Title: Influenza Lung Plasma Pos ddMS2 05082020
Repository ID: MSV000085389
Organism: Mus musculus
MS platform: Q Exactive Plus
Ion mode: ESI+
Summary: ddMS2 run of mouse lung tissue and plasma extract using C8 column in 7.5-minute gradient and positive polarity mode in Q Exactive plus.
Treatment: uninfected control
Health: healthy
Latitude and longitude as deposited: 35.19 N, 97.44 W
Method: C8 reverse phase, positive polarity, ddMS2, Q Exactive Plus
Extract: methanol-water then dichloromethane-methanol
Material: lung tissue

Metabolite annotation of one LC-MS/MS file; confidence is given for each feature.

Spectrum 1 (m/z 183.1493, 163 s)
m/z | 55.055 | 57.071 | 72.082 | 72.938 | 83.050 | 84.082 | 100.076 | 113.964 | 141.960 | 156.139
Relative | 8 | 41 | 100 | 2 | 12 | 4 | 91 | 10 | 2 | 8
Ion formula C10H19N2O+; adduct and structure open.
Peaks:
  m/z 55.055 C4H7+
  m/z 57.071 C4H9+
  m/z 72.082 C4H10N+
  m/z 83.050 C5H7O+
  m/z 100.076 C5H10NO+ (loss of C5H9N)
  m/z 156.139 C9H18NO+ (loss of HCN)

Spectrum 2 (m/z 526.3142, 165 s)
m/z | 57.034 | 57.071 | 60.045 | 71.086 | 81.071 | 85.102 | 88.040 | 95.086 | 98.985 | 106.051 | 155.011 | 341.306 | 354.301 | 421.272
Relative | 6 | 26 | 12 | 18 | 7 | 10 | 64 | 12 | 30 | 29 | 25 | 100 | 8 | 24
[M+H]+ of LPS 18:0, C24H48NO9P.
Peaks:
  m/z 57.034 C3H5O+
  m/z 57.071 C4H9+
  m/z 60.045 C2H6NO+
  m/z 71.086 C5H11+
  m/z 81.071 C6H9+
  m/z 85.102 C6H13+
  m/z 88.040 C3H6NO2+
  m/z 95.086 C7H11+
  m/z 98.985 H4O4P+
  m/z 106.051 C3H8NO3+
  m/z 155.011 C3H8O5P+
  m/z 341.306 C21H41O3+
  m/z 421.272 C21H42O6P+

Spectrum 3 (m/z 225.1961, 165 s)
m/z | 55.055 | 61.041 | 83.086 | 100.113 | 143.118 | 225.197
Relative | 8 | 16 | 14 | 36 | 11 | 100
[M+H]+ of Dicyclohexylurea (C13H24N2O); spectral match. O=C(NC1CCCCC1)NC1CCCCC1. Compound class: Organic acids and derivatives > Organic carbonic acids and derivatives.
Peaks:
  m/z 55.055 C4H7+
  m/z 83.086 C6H11+
  m/z 100.113 C6H14N+
  m/z 143.118 C7H15N2O+ (loss of C6H10)
  m/z 225.197 C13H25N2O+ precursor

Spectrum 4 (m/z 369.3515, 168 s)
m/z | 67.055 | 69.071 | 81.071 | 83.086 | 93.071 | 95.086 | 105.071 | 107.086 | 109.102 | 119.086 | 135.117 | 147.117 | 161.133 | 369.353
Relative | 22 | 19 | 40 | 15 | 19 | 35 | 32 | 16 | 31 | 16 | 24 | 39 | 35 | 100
Ion formula C27H45+; adduct and structure open. Likely class: Steroids and steroid derivatives.
Peaks:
  m/z 67.055 C5H7+
  m/z 69.071 C5H9+
  m/z 81.071 C6H9+
  m/z 83.086 C6H11+
  m/z 93.071 C7H9+
  m/z 95.086 C7H11+
  m/z 105.071 C8H9+
  m/z 107.086 C8H11+
  m/z 109.102 C8H13+
  m/z 119.086 C9H11+
  m/z 135.117 C10H15+
  m/z 147.117 C11H15+
  m/z 161.133 C12H17+
  m/z 369.353 C27H45+ precursor

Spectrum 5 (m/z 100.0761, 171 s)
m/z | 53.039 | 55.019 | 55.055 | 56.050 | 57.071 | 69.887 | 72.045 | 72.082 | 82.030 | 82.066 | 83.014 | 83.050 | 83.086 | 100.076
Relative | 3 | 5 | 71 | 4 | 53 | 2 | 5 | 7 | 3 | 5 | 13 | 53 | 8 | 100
Ion formula C5H10NO+; adduct and structure open.
Peaks:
  m/z 55.019 C3H3O+ (loss of C2H7N)
  m/z 55.055 C4H7+ (loss of CH3NO)
  m/z 56.050 C3H6N+ (loss of C2H4O)
  m/z 57.071 C4H9+ (loss of HNCO)
  m/z 72.045 C3H6NO+ (loss of C2H4)
  m/z 72.082 C4H10N+ (loss of CO)
  m/z 82.066 C5H8N+ (loss of H2O)
  m/z 83.050 C5H7O+ (loss of NH3)
  m/z 100.076 C5H10NO+ precursor

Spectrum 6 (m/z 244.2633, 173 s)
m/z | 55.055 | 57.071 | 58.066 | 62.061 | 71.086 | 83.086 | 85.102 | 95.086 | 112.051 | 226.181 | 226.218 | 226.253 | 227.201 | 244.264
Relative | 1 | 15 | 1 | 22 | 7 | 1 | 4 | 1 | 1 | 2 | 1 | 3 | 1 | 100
Likely formula C15H33NO ([M+H]+, ion C15H34NO+).
Candidates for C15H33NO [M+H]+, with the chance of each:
  2-(tridecan-2-ylamino)ethanol, CCCCCCCCCCCC(C)NCCO: 15%
  not listed: 85%
Peaks:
  m/z 55.055 C4H7+
  m/z 57.071 C4H9+
  m/z 58.066 C3H8N+
  m/z 62.061 C2H8NO+
  m/z 71.086 C5H11+
  m/z 85.102 C6H13+
  m/z 226.253 C15H32N+ (loss of H2O)
  m/z 244.264 C15H34NO+ precursor

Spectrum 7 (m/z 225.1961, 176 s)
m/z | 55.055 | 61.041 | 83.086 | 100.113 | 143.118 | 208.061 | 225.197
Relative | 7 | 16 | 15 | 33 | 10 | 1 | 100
[M+H]+ of Dicyclohexylurea (C13H24N2O); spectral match. O=C(NC1CCCCC1)NC1CCCCC1. Belongs to Organic acids and derivatives / Organic carbonic acids and derivatives.
Peaks:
  m/z 55.055 C4H7+
  m/z 83.086 C6H11+
  m/z 100.113 C6H14N+
  m/z 143.118 C7H15N2O+ (loss of C6H10)
  m/z 225.197 C13H25N2O+ precursor

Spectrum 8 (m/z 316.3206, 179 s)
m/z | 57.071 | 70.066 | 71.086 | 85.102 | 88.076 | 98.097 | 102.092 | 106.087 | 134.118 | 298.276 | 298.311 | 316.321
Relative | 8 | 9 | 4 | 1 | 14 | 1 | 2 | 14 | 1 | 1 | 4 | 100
Ion formula C19H42NO2+; adduct and structure open.
Peaks:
  m/z 57.071 C4H9+
  m/z 71.086 C5H11+
  m/z 85.102 C6H13+
  m/z 316.321 C19H42NO2+ precursor

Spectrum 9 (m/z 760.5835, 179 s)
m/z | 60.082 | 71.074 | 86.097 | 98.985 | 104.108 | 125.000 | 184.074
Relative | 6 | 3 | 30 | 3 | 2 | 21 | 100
phosphatidylcholine; PC 34:1; C42H82NO8P; [M+H]+.
Peaks:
  m/z 60.082 C3H10N+
  m/z 86.097 C5H12N+
  m/z 125.000 C2H6O4P+
  m/z 184.074 C5H15NO4P+

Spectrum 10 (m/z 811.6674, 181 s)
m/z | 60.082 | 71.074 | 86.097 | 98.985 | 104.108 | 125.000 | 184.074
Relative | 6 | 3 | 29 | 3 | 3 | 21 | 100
SM 42:3;O2, C47H91N2O6P, [M+H]+; sphingomyelin by its class-specific fragments.
Peaks:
  m/z 60.082 C3H10N+
  m/z 86.097 C5H12N+
  m/z 125.000 C2H6O4P+
  m/z 184.074 C5H15NO4P+

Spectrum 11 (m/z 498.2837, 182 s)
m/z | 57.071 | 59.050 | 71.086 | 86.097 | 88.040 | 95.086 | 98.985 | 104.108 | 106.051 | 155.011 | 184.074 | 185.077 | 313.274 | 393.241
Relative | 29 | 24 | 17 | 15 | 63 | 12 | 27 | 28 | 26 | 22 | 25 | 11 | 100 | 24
[M+H]+ of LPS 16:0, C22H44NO9P.
Peaks:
  m/z 57.071 C4H9+
  m/z 59.050 C3H7O+
  m/z 71.086 C5H11+
  m/z 86.097 C5H12N+
  m/z 88.040 C3H6NO2+
  m/z 95.086 C7H11+
  m/z 98.985 H4O4P+
  m/z 104.108 C5H14NO+
  m/z 106.051 C3H8NO3+
  m/z 155.011 C3H8O5P+
  m/z 184.074 C5H15NO4P+
  m/z 313.274 C19H37O3+
  m/z 393.241 C19H38O6P+

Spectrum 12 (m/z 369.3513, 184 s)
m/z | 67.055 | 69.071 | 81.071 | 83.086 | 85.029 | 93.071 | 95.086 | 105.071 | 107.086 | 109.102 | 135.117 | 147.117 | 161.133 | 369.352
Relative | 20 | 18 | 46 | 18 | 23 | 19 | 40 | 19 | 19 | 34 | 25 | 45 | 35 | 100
Ion formula C27H45+; adduct and structure open. Likely class: Steroids and steroid derivatives.
Peaks:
  m/z 67.055 C5H7+
  m/z 69.071 C5H9+
  m/z 81.071 C6H9+
  m/z 83.086 C6H11+
  m/z 93.071 C7H9+
  m/z 95.086 C7H11+
  m/z 105.071 C8H9+
  m/z 107.086 C8H11+
  m/z 109.102 C8H13+
  m/z 135.117 C10H15+
  m/z 147.117 C11H15+
  m/z 161.133 C12H17+
  m/z 369.352 C27H45+ precursor

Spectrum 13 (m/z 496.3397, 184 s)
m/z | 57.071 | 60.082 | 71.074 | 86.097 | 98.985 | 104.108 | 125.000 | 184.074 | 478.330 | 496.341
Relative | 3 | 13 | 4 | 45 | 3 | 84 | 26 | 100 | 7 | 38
lysophosphatidylcholine; LPC 16:0; C24H50NO7P; [M+H]+.
Peaks:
  m/z 60.082 C3H10N+
  m/z 86.097 C5H12N+
  m/z 104.108 C5H14NO+
  m/z 125.000 C2H6O4P+
  m/z 184.074 C5H15NO4P+
  m/z 478.330 C24H49NO6P+ (loss of H2O)
  m/z 496.341 C24H51NO7P+ precursor

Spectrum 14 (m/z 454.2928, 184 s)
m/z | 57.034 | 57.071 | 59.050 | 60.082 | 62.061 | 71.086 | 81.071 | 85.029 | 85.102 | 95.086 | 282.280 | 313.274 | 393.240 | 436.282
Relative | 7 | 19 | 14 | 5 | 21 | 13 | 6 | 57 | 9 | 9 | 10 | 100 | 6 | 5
lysophosphatidylethanolamine; LPE 16:0; C21H44NO7P; [M+H]+.
Peaks:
  m/z 57.034 C3H5O+
  m/z 57.071 C4H9+
  m/z 59.050 C3H7O+
  m/z 62.061 C2H8NO+
  m/z 71.086 C5H11+
  m/z 81.071 C6H9+
  m/z 85.029 C4H5O2+
  m/z 85.102 C6H13+
  m/z 95.086 C7H11+
  m/z 282.280 C18H36NO+
  m/z 313.274 C19H37O3+

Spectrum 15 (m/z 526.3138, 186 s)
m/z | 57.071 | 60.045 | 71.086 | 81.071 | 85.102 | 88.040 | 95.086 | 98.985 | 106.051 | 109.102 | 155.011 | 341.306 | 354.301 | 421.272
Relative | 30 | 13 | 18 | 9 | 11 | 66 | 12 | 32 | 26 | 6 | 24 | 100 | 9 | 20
[M+H]+ of LPS 18:0, C24H48NO9P.
Peaks:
  m/z 57.071 C4H9+
  m/z 60.045 C2H6NO+
  m/z 71.086 C5H11+
  m/z 81.071 C6H9+
  m/z 85.102 C6H13+
  m/z 88.040 C3H6NO2+
  m/z 95.086 C7H11+
  m/z 98.985 H4O4P+
  m/z 106.051 C3H8NO3+
  m/z 109.102 C8H13+
  m/z 155.011 C3H8O5P+
  m/z 341.306 C21H41O3+
  m/z 354.301 C21H40NO3+
  m/z 421.272 C21H42O6P+

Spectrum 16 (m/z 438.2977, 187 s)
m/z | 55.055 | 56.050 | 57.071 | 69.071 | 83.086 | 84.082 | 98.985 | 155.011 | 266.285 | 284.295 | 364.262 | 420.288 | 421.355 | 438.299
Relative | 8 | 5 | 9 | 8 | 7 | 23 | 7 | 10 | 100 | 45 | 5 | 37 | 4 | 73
C21H44NO6P, [M+H]+: LPE O-16:1 or an isomer (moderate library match). Class: ether lysophosphatidylethanolamine.
Peaks:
  m/z 83.086 C6H11+
  m/z 84.082 C5H10N+
  m/z 98.985 H4O4P+
  m/z 155.011 C3H8O5P+
  m/z 266.285 C18H36N+
  m/z 284.295 C18H38NO+
  m/z 364.262 C18H39NO4P+ (loss of C3H6O2)
  m/z 420.288 C21H43NO5P+ (loss of H2O)
  m/z 438.299 C21H45NO6P+ precursor

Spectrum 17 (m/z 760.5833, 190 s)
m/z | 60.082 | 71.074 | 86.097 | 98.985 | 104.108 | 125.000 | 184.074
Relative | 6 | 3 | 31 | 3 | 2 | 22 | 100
phosphatidylcholine; PC 34:1; C42H82NO8P; [M+H]+.
Peaks:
  m/z 60.082 C3H10N+
  m/z 86.097 C5H12N+
  m/z 125.000 C2H6O4P+
  m/z 184.074 C5H15NO4P+

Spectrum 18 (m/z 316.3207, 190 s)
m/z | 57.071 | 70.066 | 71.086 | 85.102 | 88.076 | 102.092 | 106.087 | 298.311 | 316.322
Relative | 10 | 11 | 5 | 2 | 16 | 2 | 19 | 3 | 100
Ion formula C19H42NO2+; adduct and structure open.
Peaks:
  m/z 57.071 C4H9+
  m/z 71.086 C5H11+
  m/z 85.102 C6H13+
  m/z 298.311 C19H40NO+ (loss of H2O)
  m/z 316.322 C19H42NO2+ precursor

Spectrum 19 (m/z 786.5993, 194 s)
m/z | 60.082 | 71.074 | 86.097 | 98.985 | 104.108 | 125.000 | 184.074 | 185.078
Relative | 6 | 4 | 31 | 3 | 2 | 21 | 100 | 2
Lipid: PC 36:2 (C44H84NO8P, [M+H]+).
Peaks:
  m/z 60.082 C3H10N+
  m/z 86.097 C5H12N+
  m/z 125.000 C2H6O4P+
  m/z 184.074 C5H15NO4P+

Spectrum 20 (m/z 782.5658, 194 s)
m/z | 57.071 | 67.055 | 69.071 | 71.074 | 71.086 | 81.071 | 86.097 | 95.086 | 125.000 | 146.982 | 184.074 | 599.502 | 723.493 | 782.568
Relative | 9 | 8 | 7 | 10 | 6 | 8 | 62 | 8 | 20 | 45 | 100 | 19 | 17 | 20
Ion formula C42H82NNaO8P+; adduct and structure open. Likely class: Glycerophospholipids.
Peaks:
  m/z 57.071 C4H9+
  m/z 67.055 C5H7+
  m/z 69.071 C5H9+
  m/z 71.086 C5H11+
  m/z 81.071 C6H9+
  m/z 86.097 C5H12N+
  m/z 95.086 C7H11+
  m/z 146.982 C2H5NaO4P+
  m/z 599.502 C37H68NaO4+
  m/z 782.568 C42H82NNaO8P+ precursor

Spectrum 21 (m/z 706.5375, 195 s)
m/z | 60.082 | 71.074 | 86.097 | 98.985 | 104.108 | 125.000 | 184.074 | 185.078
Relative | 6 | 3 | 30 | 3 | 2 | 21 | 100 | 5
Fragments are those of a phosphatidylcholine. Mass fits PC 30:0, C38H76NO8P, as [M+H]+.
Peaks:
  m/z 60.082 C3H10N+
  m/z 86.097 C5H12N+
  m/z 125.000 C2H6O4P+
  m/z 184.074 C5H15NO4P+

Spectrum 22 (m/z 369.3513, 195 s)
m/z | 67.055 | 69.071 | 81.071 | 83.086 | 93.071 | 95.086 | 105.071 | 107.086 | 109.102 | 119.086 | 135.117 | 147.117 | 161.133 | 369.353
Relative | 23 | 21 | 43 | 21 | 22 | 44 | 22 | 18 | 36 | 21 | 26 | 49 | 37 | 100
Ion formula C27H45+; adduct and structure open. Likely class: Steroids and steroid derivatives.
Peaks:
  m/z 67.055 C5H7+
  m/z 69.071 C5H9+
  m/z 81.071 C6H9+
  m/z 83.086 C6H11+
  m/z 93.071 C7H9+
  m/z 95.086 C7H11+
  m/z 105.071 C8H9+
  m/z 107.086 C8H11+
  m/z 109.102 C8H13+
  m/z 119.086 C9H11+
  m/z 135.117 C10H15+
  m/z 147.117 C11H15+
  m/z 161.133 C12H17+
  m/z 369.353 C27H45+ precursor

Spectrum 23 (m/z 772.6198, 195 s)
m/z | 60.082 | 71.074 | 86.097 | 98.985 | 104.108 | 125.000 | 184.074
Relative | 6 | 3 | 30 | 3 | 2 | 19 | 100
ether phosphatidylcholine; PC O-36:2; C44H86NO7P; [M+H]+. Sum composition; the individual chains are not resolved.
Peaks:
  m/z 60.082 C3H10N+
  m/z 86.097 C5H12N+
  m/z 125.000 C2H6O4P+
  m/z 184.074 C5H15NO4P+

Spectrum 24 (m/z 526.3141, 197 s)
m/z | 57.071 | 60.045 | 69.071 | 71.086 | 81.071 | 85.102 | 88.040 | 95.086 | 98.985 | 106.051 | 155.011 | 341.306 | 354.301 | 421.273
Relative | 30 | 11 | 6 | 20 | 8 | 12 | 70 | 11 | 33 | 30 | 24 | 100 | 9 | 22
[M+H]+ of LPS 18:0, C24H48NO9P.
Peaks:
  m/z 57.071 C4H9+
  m/z 60.045 C2H6NO+
  m/z 69.071 C5H9+
  m/z 71.086 C5H11+
  m/z 81.071 C6H9+
  m/z 85.102 C6H13+
  m/z 88.040 C3H6NO2+
  m/z 95.086 C7H11+
  m/z 98.985 H4O4P+
  m/z 106.051 C3H8NO3+
  m/z 155.011 C3H8O5P+
  m/z 341.306 C21H41O3+
  m/z 354.301 C21H40NO3+
  m/z 421.273 C21H42O6P+

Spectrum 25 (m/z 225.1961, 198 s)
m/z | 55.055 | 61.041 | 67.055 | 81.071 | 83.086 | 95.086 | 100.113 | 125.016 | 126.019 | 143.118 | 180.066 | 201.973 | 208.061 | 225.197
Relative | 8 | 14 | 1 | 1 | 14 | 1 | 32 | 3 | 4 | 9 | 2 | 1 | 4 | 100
Neutral formula C13H24N2O ([M+H]+); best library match Dicyclohexylurea, SMILES O=C(NC1CCCCC1)NC1CCCCC1. Belongs to Organic acids and derivatives > Organic carbonic acids and derivatives.
Peaks:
  m/z 55.055 C4H7+
  m/z 83.086 C6H11+
  m/z 100.113 C6H14N+
  m/z 143.118 C7H15N2O+ (loss of C6H10)
  m/z 225.197 C13H25N2O+ precursor

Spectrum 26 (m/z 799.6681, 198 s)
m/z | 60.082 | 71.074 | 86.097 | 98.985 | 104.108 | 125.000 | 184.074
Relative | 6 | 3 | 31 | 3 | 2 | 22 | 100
[M+H]+ of SM 41:2;O2, C46H91N2O6P (rule-based lipid annotation).
Peaks:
  m/z 60.082 C3H10N+
  m/z 86.097 C5H12N+
  m/z 125.000 C2H6O4P+
  m/z 184.074 C5H15NO4P+

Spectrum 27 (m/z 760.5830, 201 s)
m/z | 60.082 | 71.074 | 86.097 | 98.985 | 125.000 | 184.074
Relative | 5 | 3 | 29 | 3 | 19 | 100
Lipid: PC 34:1 (C42H82NO8P, [M+H]+).
Peaks:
  m/z 60.082 C3H10N+
  m/z 86.097 C5H12N+
  m/z 125.000 C2H6O4P+
  m/z 184.074 C5H15NO4P+

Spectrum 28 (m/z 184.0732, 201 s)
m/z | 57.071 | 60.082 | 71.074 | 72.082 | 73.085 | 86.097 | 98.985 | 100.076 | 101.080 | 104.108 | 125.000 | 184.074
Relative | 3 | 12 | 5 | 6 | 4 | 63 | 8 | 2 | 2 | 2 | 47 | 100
Ion formula C5H15NO4P+; adduct and structure open. May be an in-source fragment.
Peaks:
  m/z 57.071 C4H9+
  m/z 60.082 C3H10N+
  m/z 72.082 C4H10N+
  m/z 86.097 C5H12N+ (loss of H3PO4)
  m/z 98.985 H4O4P+ (loss of C5H11N)
  m/z 125.000 C2H6O4P+ (loss of C3H9N)
  m/z 184.074 C5H15NO4P+ precursor

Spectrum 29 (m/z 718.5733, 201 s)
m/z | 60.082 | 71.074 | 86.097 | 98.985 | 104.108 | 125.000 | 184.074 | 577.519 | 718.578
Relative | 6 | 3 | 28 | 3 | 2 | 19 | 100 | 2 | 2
ether phosphatidylcholine; PC O-32:1; C40H80NO7P; [M+H]+.
Peaks:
  m/z 60.082 C3H10N+
  m/z 86.097 C5H12N+
  m/z 125.000 C2H6O4P+
  m/z 184.074 C5H15NO4P+
  m/z 718.578 C40H81NO7P+ precursor

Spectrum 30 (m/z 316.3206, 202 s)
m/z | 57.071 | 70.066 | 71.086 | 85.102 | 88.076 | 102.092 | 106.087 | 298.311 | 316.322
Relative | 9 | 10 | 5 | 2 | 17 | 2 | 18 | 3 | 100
Ion formula C19H42NO2+; adduct and structure open.
Peaks:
  m/z 57.071 C4H9+
  m/z 71.086 C5H11+
  m/z 85.102 C6H13+
  m/z 298.311 C19H40NO+ (loss of H2O)
  m/z 316.322 C19H42NO2+ precursor

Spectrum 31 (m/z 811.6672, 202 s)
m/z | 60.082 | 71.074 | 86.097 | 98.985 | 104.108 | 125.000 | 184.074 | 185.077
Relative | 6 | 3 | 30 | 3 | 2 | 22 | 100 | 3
[M+H]+ of SM 42:3;O2, C47H91N2O6P (rule-based lipid annotation).
Peaks:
  m/z 60.082 C3H10N+
  m/z 86.097 C5H12N+
  m/z 125.000 C2H6O4P+
  m/z 184.074 C5H15NO4P+

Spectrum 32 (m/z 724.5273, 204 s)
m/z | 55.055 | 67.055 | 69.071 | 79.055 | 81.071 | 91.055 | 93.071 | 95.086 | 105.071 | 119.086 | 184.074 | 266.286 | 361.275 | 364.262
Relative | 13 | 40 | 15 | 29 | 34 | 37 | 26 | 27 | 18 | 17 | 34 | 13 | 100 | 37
Ion formula C41H75NO7P+; adduct and structure open. Likely class: Glycerophospholipids.
Peaks:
  m/z 55.055 C4H7+
  m/z 67.055 C5H7+
  m/z 69.071 C5H9+
  m/z 79.055 C6H7+
  m/z 81.071 C6H9+
  m/z 91.055 C7H7+
  m/z 93.071 C7H9+
  m/z 95.086 C7H11+
  m/z 105.071 C8H9+
  m/z 119.086 C9H11+
  m/z 184.074 C5H15NO4P+
  m/z 266.286 C18H36N+
  m/z 361.275 C23H37O3+
  m/z 364.262 C18H39NO4P+

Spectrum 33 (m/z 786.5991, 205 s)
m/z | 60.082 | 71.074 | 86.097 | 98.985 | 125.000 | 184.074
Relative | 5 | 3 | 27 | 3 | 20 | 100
Lipid: PC 36:2 (C44H84NO8P, [M+H]+).
Peaks:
  m/z 60.082 C3H10N+
  m/z 86.097 C5H12N+
  m/z 125.000 C2H6O4P+
  m/z 184.074 C5H15NO4P+
